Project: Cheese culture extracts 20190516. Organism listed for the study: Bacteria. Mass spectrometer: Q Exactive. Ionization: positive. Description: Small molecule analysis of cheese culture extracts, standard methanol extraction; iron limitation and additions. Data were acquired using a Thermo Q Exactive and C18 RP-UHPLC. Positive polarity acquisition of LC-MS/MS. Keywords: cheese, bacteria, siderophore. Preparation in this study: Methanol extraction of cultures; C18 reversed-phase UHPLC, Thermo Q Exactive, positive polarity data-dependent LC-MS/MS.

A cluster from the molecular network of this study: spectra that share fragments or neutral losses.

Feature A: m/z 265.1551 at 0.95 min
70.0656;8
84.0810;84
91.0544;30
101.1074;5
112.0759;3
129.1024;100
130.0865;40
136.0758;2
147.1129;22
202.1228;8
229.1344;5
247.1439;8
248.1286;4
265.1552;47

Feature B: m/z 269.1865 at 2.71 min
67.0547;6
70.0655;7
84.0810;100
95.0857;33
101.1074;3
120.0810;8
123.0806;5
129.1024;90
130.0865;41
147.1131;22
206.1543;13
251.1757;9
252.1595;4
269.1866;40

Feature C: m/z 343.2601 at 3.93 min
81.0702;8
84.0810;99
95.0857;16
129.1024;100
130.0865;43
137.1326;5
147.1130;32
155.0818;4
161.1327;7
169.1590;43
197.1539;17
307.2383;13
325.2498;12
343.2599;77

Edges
A to B: +4.0314, +H4
B to C: +74.0736, +C4H10O

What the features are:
B: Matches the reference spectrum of FA 8:2 amide of lysine: C14H24N2O3, ion [M+H]+. Double-bond position and branching are not determined.
A: Ion C14H21N2O3+, likely [M+H]+ of C14H20N2O3; structure open.
C: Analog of 3-hydroxydecanoyl lysine (CCCCCCCC(O)CC(=O)NC(CCCCN)C(=O)O); mass difference +26.0157, +C2H2. (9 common, 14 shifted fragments) Ion C18H35N2O4+, neutral C18H34N2O4. Likely change: C2H2 more (two carbons and a double bond). Treat the relationship as a lead only.
